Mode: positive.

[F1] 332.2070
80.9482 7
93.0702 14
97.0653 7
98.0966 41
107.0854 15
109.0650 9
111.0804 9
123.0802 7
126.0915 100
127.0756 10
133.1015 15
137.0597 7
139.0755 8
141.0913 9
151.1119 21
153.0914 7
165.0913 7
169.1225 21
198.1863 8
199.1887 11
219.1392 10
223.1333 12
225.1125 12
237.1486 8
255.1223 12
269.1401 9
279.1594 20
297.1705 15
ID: The ion is C16H30NO6+. (p = 0.91). RT = 444 s.
Fragment ions: 297.1705 C16H25O5+ loss of H2O + NH3; 279.1594 C16H23O4+ loss of 2 H2O + NH3; 255.1223 C13H19O5+ loss of C3H11NO; 237.1486 C14H21O3+ loss of C2H9NO3; 223.1333 C13H19O3+; 219.1392 C14H19O2+; 198.1863 C12H24NO+; 169.1225 C10H17O2+; 165.0913 C10H13O2+; 153.0914 C9H13O2+; 151.1119 C10H15O+; 141.0913 C8H13O2+; 139.0755 C8H11O2+; 137.0597 C8H9O2+; 133.1015 C10H13+; 127.0756 C7H11O2+; 123.0802 C8H11O+; 111.0804 C7H11O+; 109.0650 C7H9O+; 107.0854 C8H11+; 97.0653 C6H9O+; 93.0702 C7H9+

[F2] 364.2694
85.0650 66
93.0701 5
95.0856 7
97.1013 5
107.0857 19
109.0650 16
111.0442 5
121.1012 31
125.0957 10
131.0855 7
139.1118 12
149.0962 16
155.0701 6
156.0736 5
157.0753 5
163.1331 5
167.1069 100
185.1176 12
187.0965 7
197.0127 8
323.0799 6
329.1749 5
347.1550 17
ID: Ion C18H38NO6+, likely [M+NH4]+ of C18H34O6; structure open. (p = 0.96). RT = 457 s.
Fragment ions: 187.0965 C9H15O4+; 185.1176 C10H17O3+; 167.1069 C10H15O2+; 163.1331 C8H19O3+; 155.0701 C8H11O3+; 149.0962 C10H13O+; 139.1118 C9H15O+; 131.0855 C10H11+; 125.0957 C8H13O+; 121.1012 C9H13+; 111.0442 C6H7O2+; 109.0650 C7H9O+; 107.0857 C8H11+; 97.1013 C7H13+; 95.0856 C7H11+; 93.0701 C7H9+; 85.0650 C5H9O+

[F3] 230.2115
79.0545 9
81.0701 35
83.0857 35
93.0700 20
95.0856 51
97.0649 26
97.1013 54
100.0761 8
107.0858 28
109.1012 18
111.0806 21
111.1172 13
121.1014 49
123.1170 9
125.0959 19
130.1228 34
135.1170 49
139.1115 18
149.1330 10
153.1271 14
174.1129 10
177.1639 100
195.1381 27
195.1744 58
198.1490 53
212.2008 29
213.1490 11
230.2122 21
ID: The ion is C13H28NO2+. Class: Fatty Acyls. (p = 0.99). RT = 460 s.
Fragment ions: 230.2122 precursor; 212.2008 C13H26NO+ loss of H2O; 195.1744 C13H23O+ loss of H2O + NH3; 177.1639 C13H21+ loss of 2 H2O + NH3; 153.1271 C10H17O+ loss of C3H11NO; 149.1330 C11H17+ loss of C2H11NO2; 135.1170 C10H15+ loss of C3H13NO2; 130.1228 C7H16NO+; 125.0959 C8H13O+; 123.1170 C9H15+; 121.1014 C9H13+; 111.1172 C8H15+; 111.0806 C7H11O+; 109.1012 C8H13+; 107.0858 C8H11+; 100.0761 C5H10NO+; 97.1013 C7H13+; 97.0649 C6H9O+; 95.0856 C7H11+; 93.0700 C7H9+; 83.0857 C6H11+; 81.0701 C6H9+; 79.0545 C6H7+

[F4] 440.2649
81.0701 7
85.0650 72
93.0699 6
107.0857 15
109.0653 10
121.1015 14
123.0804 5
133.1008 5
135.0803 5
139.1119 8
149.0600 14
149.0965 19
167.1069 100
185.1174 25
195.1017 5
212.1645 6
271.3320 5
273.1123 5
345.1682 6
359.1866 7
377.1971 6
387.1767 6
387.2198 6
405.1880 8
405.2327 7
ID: Ion C23H38NO7+, likely [M+NH4]+ of C23H34O7; structure open. (p = 0.93). RT = 471 s.
Fragment ions: 377.1971 C21H29O6+ loss of C2H9NO; 359.1866 C21H27O5+ loss of C2H11NO2; 212.1645 C12H22NO2+; 195.1017 C11H15O3+; 185.1174 C10H17O3+; 167.1069 C10H15O2+; 149.0965 C10H13O+; 149.0600 C9H9O2+; 139.1119 C9H15O+; 135.0803 C9H11O+; 133.1008 C10H13+; 123.0804 C8H11O+; 121.1015 C9H13+; 109.0653 C7H9O+; 107.0857 C8H11+; 93.0699 C7H9+; 85.0650 C5H9O+; 81.0701 C6H9+

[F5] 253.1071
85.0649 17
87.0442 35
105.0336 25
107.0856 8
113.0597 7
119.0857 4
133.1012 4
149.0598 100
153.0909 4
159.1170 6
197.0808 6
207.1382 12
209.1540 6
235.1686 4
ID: Ion C13H17O5+, likely [M+H]+ of C13H16O5; structure open. Class: Benzene and substituted derivatives. (p = 0.96). RT = 482 s.
Fragment ions: 197.0808 C10H13O4+ loss of C3H4O; 153.0909 C9H13O2+; 149.0598 C9H9O2+; 133.1012 C10H13+; 119.0857 C9H11+; 113.0597 C6H9O2+; 107.0856 C8H11+; 105.0336 C7H5O+; 87.0442 C4H7O2+; 85.0649 C5H9O+
Chance of each structure for C13H16O5 [M+H]+: 2-(2-acetyloxyethoxy)ethyl benzoate, CC(=O)OCCOCCOC(=O)c1ccccc1 (in silico) 0.17; 2-hydroxyethyl 2-(2-phenyl-1,3-dioxolan-2-yl)acetate, O=C(CC1(c2ccccc2)OCCO1)OCCO 0.05; other 0.78

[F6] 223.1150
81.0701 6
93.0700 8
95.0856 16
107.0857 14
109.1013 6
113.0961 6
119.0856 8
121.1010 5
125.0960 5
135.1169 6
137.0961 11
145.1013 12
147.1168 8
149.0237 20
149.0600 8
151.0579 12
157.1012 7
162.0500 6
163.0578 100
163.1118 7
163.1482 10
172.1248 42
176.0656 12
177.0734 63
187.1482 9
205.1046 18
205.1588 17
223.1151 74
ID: The ion is C13H19OS+. (p = 0.97). RT = 485 s.
Fragment ions: 223.1151 precursor; 205.1046 C13H17S+ loss of H2O; 177.0734 C11H13S+ loss of C2H6O; 176.0656 C11H12S+•; 172.1248 C13H16+•; 163.1482 C12H19+ loss of COS; 163.1118 C11H15O+ loss of C2H4S; 163.0578 C10H11S+ loss of C3H8O; 157.1012 C12H13+ loss of CH6OS; 151.0579 C9H11S+ loss of C4H8O; 147.1168 C11H15+ loss of C2H4OS; 145.1013 C11H13+ loss of C2H6OS; 137.0961 C9H13O+ loss of C4H6S; 135.1169 C10H15+ loss of C3H4OS; 125.0960 C8H13O+ loss of C5H6S; 121.1010 C9H13+; 119.0856 C9H11+; 113.0961 C7H13O+; 109.1013 C8H13+; 107.0857 C8H11+; 95.0856 C7H11+; 93.0700 C7H9+; 81.0701 C6H9+

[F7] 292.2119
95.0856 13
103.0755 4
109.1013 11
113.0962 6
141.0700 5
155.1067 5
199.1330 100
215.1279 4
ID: The ion is C14H30NO5+. Class: Fatty Acyls. (p = 0.97). RT = 490 s.
Fragment ions: 215.1279 C11H19O4+ loss of C3H11NO; 199.1330 C11H19O3+ loss of C3H11NO2; 155.1067 C9H15O2+; 141.0700 C11H9+; 113.0962 C7H13O+; 109.1013 C8H13+; 103.0755 C5H11O2+; 95.0856 C7H11+

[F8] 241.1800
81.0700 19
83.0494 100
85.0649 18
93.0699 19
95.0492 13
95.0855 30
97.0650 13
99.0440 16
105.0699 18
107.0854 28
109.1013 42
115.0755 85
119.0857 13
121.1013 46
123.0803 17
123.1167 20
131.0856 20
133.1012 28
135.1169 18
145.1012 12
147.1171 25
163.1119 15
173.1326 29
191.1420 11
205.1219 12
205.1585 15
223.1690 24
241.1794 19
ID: Ion formula probably C14H25O3+. This ion alone may not settle the call. (p = 0.85). RT = 497 s.
Fragment ions: 241.1794 precursor; 223.1690 C14H23O2+ loss of H2O; 205.1585 C14H21O+ loss of 2 H2O; 173.1326 C13H17+ loss of CH8O3; 163.1119 C11H15O+ loss of C3H10O2; 147.1171 C11H15+ loss of C3H10O3; 145.1012 C11H13+ loss of C3H12O3; 135.1169 C10H15+; 131.0856 C10H11+; 123.1167 C9H15+; 123.0803 C8H11O+; 121.1013 C9H13+; 119.0857 C9H11+; 115.0755 C6H11O2+; 109.1013 C8H13+; 107.0854 C8H11+; 105.0699 C8H9+; 99.0440 C5H7O2+; 97.0650 C6H9O+; 95.0855 C7H11+; 95.0492 C6H7O+; 93.0699 C7H9+; 85.0649 C5H9O+; 83.0494 C5H7O+; 81.0700 C6H9+

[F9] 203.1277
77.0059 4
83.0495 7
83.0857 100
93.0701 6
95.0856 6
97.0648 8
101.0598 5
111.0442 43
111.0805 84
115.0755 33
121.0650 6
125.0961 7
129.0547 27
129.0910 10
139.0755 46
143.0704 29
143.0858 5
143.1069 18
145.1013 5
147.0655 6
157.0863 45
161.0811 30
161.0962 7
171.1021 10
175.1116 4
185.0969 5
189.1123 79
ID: Ion C10H19O4+, likely [M+H]+ of C10H18O4; structure open. Class: Fatty Acyls. (p = 0.95). RT = 502 s.
Fragment ions: 189.1123 C9H17O4+ loss of CH2; 171.1021 C9H15O3+ loss of CH4O; 161.0811 C7H13O4+ loss of C3H6; 157.0863 C8H13O3+ loss of C2H6O; 147.0655 C6H11O4+ loss of C4H8; 143.1069 C8H15O2+ loss of C2H4O2; 143.0704 C7H11O3+ loss of C3H8O; 139.0755 C8H11O2+ loss of C2H8O2; 129.0910 C7H13O2+ loss of C3H6O2; 129.0547 C6H9O3+ loss of C4H10O; 125.0961 C8H13O+ loss of C2H6O3; 121.0650 C8H9O+ loss of C2H10O3; 115.0755 C6H11O2+ loss of C4H8O2; 111.0805 C7H11O+ loss of C3H8O3; 111.0442 C6H7O2+ loss of C4H12O2; 101.0598 C5H9O2+; 97.0648 C6H9O+; 95.0856 C7H11+; 93.0701 C7H9+; 83.0857 C6H11+; 83.0495 C5H7O+
Chance of each structure for C10H18O4 [M+H]+: 8-ethoxy-8-oxooctanoic acid, CCOC(=O)CCCCCCC(=O)O 0.18; Dimethyl suberate, COC(=O)CCCCCCC(=O)OC 0.13; Sebacic acid, O=C(O)CCCCCCCCC(=O)O 0.09; COC(=O)CCCCCCCC(=O)O 0.08; other 0.52

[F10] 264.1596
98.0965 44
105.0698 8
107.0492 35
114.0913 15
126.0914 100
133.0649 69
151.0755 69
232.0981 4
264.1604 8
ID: The ion is C15H22NO3+. (p = 1.00). RT = 504 s.
Fragment ions: 264.1604 precursor; 151.0755 C9H11O2+; 133.0649 C9H9O+; 126.0914 C7H12NO+; 114.0913 C6H12NO+; 107.0492 C7H7O+; 105.0698 C8H9+; 98.0965 C6H12N+

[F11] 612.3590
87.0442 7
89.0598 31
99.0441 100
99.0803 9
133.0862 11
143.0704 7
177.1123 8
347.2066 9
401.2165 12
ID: Ion C28H54NO13+, likely [M+NH4]+ of C28H50O13; structure open. Class: Carboxylic acids and derivatives. (p = 0.97). RT = 506 s.
Fragment ions: 347.2066 C17H31O7+; 177.1123 C8H17O4+; 143.0704 C7H11O3+; 133.0862 C6H13O3+; 99.0803 C6H11O+; 99.0441 C5H7O2+; 89.0598 C4H9O2+; 87.0442 C4H7O2+

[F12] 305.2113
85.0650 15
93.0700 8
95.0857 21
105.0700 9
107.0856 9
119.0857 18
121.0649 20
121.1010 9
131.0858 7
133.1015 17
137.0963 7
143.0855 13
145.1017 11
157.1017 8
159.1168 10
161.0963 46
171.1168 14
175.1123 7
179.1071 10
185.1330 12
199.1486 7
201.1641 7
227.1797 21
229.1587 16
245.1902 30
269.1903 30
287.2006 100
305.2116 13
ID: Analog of parthenolide (C=C1C(=O)OC2C1CCC(C)=CCCC1(C)OC21); mass difference +56.0626, +C4H8. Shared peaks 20, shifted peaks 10. Ion C19H29O3+, neutral C19H28O3. Treat the relationship as a lead only. RT = 512 s.
Fragment ions: 305.2116 precursor; 287.2006 C19H27O2+ loss of H2O; 269.1903 C19H25O+ loss of 2 H2O; 245.1902 C17H25O+ loss of C2H4O2; 229.1587 C16H21O+ loss of C3H8O2; 227.1797 C17H23+ loss of C2H6O3; 201.1641 C15H21+; 199.1486 C15H19+; 185.1330 C14H17+; 175.1123 C12H15O+; 171.1168 C13H15+; 161.0963 C11H13O+; 159.1168 C12H15+; 157.1017 C12H13+; 145.1017 C11H13+; 143.0855 C11H11+; 133.1015 C10H13+; 131.0858 C10H11+; 121.1010 C9H13+; 121.0649 C8H9O+; 119.0857 C9H11+; 107.0856 C8H11+; 105.0700 C8H9+; 95.0857 C7H11+; 93.0700 C7H9+

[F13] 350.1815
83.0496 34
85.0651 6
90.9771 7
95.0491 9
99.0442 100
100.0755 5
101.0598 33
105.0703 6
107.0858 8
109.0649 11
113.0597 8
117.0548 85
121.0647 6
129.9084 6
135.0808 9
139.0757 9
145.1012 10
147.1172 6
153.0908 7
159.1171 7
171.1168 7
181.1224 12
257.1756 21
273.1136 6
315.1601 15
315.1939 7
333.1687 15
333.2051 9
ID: The ion is C15H28NO8+. (p = 0.97). RT = 515 s.
Fragment ions: 257.1756 C14H25O4+ loss of CH3NO4; 181.1224 C11H17O2+; 171.1168 C13H15+; 159.1171 C12H15+; 153.0908 C9H13O2+; 147.1172 C11H15+; 145.1012 C11H13+; 139.0757 C8H11O2+; 135.0808 C9H11O+; 121.0647 C8H9O+; 117.0548 C5H9O3+; 113.0597 C6H9O2+; 109.0649 C7H9O+; 107.0858 C8H11+; 105.0703 C8H9+; 101.0598 C5H9O2+; 99.0442 C5H7O2+; 95.0491 C6H7O+; 85.0651 C5H9O+; 83.0496 C5H7O+

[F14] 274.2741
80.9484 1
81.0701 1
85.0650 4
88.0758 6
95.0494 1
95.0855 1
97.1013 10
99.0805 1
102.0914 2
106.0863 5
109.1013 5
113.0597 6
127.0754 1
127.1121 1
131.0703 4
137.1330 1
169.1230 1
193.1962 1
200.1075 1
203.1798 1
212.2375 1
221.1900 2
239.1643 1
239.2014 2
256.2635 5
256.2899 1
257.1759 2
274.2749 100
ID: The ion is C16H36NO2+. (p = 1.00). RT = 521 s.
Fragment ions: 274.2749 precursor; 256.2635 C16H34NO+ loss of H2O; 212.2375 C14H30N+ loss of C2H6O2; 193.1962 C14H25+ loss of C2H11NO2; 137.1330 C10H17+; 127.1121 C8H15O+; 109.1013 C8H13+; 99.0805 C6H11O+; 97.1013 C7H13+; 95.0855 C7H11+; 85.0650 C5H9O+; 81.0701 C6H9+

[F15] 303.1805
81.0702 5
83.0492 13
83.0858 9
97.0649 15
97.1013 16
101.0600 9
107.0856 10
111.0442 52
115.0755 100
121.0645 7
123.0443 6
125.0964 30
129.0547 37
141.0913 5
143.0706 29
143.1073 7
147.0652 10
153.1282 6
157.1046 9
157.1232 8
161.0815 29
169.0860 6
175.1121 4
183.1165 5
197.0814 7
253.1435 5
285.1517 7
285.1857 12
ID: Ion C15H27O6+, likely [M+H]+ of C15H26O6; structure open. (p = 0.97). RT = 524 s.
Fragment ions: 253.1435 C14H21O4+ loss of CH6O2; 183.1165 C14H15+; 175.1121 C12H15O+; 169.0860 C9H13O3+; 161.0815 C7H13O4+; 157.1232 C9H17O2+; 153.1282 C10H17O+; 147.0652 C6H11O4+; 143.1073 C8H15O2+; 143.0706 C7H11O3+; 141.0913 C8H13O2+; 129.0547 C6H9O3+; 125.0964 C8H13O+; 123.0443 C7H7O2+; 121.0645 C8H9O+; 115.0755 C6H11O2+; 111.0442 C6H7O2+; 107.0856 C8H11+; 101.0600 C5H9O2+; 97.1013 C7H13+; 97.0649 C6H9O+; 83.0858 C6H11+; 83.0492 C5H7O+; 81.0702 C6H9+

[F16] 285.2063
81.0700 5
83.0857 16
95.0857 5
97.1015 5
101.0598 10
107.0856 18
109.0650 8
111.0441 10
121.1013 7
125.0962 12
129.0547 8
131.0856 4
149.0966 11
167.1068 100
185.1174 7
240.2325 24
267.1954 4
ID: The ion is C16H29O4+. (p = 0.99). RT = 533 s.
Fragment ions: 267.1954 C16H27O3+ loss of H2O; 185.1174 C10H17O3+; 167.1068 C10H15O2+; 149.0966 C10H13O+; 131.0856 C10H11+; 129.0547 C6H9O3+; 125.0962 C8H13O+; 121.1013 C9H13+; 111.0441 C6H7O2+; 109.0650 C7H9O+; 107.0856 C8H11+; 101.0598 C5H9O2+; 97.1015 C7H13+; 95.0857 C7H11+; 83.0857 C6H11+; 81.0700 C6H9+

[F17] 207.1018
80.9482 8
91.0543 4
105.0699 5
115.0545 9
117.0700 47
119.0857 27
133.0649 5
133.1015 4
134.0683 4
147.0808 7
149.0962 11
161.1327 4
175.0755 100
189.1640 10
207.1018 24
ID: The ion is C12H15O3+. (p = 1.00). RT = 542 s.
Fragment ions: 207.1018 precursor; 175.0755 C11H11O2+ loss of CH4O; 149.0962 C10H13O+ loss of C2H2O2; 147.0808 C10H11O+ loss of C2H4O2; 133.1015 C10H13+ loss of C2H2O3; 133.0649 C9H9O+ loss of C3H6O2; 119.0857 C9H11+ loss of C3H4O3; 117.0700 C9H9+ loss of C3H6O3; 115.0545 C9H7+ loss of C3H8O3; 105.0699 C8H9+; 91.0543 C7H7+

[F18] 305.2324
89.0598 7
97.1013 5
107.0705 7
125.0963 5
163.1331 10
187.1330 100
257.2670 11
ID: Ion C16H33O5+, likely [M+H]+ of C16H32O5; structure open. (p = 0.98). RT = 553 s.
Fragment ions: 187.1330 C10H19O3+; 163.1331 C8H19O3+; 125.0963 C8H13O+; 107.0705 C4H11O3+; 97.1013 C7H13+; 89.0598 C4H9O2+
Chance of each structure for C16H32O5 [M+H]+: CCCCOCCOCCOC(=O)CCCCCCCO (in silico) 0.13; other 0.87

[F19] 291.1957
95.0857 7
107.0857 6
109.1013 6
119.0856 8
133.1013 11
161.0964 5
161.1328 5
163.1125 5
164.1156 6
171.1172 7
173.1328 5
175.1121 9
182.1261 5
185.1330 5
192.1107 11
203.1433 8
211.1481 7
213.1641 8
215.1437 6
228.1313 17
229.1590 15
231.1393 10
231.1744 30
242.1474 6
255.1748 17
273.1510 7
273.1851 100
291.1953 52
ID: Ion C18H27O3+, likely [M+H]+ of C18H26O3; structure open. (p = 0.94). RT = 555 s.
Fragment ions: 291.1953 precursor; 273.1851 C18H25O2+ loss of H2O; 255.1748 C18H23O+ loss of 2 H2O; 231.1744 C16H23O+ loss of C2H4O2; 229.1590 C16H21O+ loss of C2H6O2; 215.1437 C15H19O+ loss of C3H8O2; 213.1641 C16H21+ loss of C2H6O3; 211.1481 C16H19+ loss of C2H8O3; 203.1433 C14H19O+ loss of C4H8O2; 185.1330 C14H17+; 175.1121 C12H15O+; 173.1328 C13H17+; 171.1172 C13H15+; 163.1125 C11H15O+; 161.1328 C12H17+; 161.0964 C11H13O+; 133.1013 C10H13+; 119.0856 C9H11+; 109.1013 C8H13+; 107.0857 C8H11+; 95.0857 C7H11+

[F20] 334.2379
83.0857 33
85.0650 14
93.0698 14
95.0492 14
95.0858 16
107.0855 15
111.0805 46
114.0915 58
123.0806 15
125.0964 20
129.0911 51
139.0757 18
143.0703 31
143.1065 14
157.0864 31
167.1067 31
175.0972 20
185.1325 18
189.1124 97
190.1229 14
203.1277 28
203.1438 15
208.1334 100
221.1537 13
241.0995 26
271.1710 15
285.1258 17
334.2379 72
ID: The ion is C20H32NO3+. (p = 0.99). RT = 559 s.
Fragment ions: 334.2379 precursor; 221.1537 C14H21O2+; 208.1334 C12H18NO2+; 203.1438 C14H19O+; 190.1229 C12H16NO+; 185.1325 C14H17+; 167.1067 C10H15O2+; 157.0864 C8H13O3+; 143.1065 C8H15O2+; 143.0703 C7H11O3+; 139.0757 C8H11O2+; 129.0911 C7H13O2+; 125.0964 C8H13O+; 123.0806 C8H11O+; 114.0915 C6H12NO+; 111.0805 C7H11O+; 107.0855 C8H11+; 95.0858 C7H11+; 95.0492 C6H7O+; 93.0698 C7H9+; 85.0650 C5H9O+; 83.0857 C6H11+

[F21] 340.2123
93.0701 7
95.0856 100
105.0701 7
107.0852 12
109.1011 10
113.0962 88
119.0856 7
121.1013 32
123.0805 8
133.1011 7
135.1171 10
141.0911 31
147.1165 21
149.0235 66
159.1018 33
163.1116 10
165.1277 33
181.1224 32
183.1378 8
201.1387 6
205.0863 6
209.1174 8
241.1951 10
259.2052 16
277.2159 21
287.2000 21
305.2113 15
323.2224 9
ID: Ion formula probably C18H30NO5+. (p = 0.82). RT = 559 s.
Fragment ions: 209.1174 C12H17O3+; 183.1378 C11H19O2+; 181.1224 C11H17O2+; 165.1277 C11H17O+; 163.1116 C11H15O+; 159.1018 C8H15O3+; 149.0235 C8H5O3+; 147.1165 C11H15+; 141.0911 C8H13O2+; 135.1171 C10H15+; 133.1011 C10H13+; 123.0805 C8H11O+; 121.1013 C9H13+; 119.0856 C9H11+; 113.0962 C7H13O+; 109.1011 C8H13+; 107.0852 C8H11+; 105.0701 C8H9+; 95.0856 C7H11+; 93.0701 C7H9+

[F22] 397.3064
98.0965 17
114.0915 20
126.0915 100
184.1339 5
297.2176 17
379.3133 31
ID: The ion is C22H41N2O4+. (p = 0.91). RT = 569 s.
Fragment ions: 297.2176 C16H29N2O3+; 184.1339 C10H18NO2+; 126.0915 C7H12NO+; 114.0915 C6H12NO+; 98.0965 C6H12N+

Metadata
Source given for the study: environmental samples
Mass spectrometer: Q Exactive
Study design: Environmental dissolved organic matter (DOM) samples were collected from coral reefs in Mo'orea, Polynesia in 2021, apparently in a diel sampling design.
Material: reef water dissolved organic matter
Setting: coral reef
Study: Moorea2021 Diel PearlJam Recharge
Tags: Coral reefs, DOM
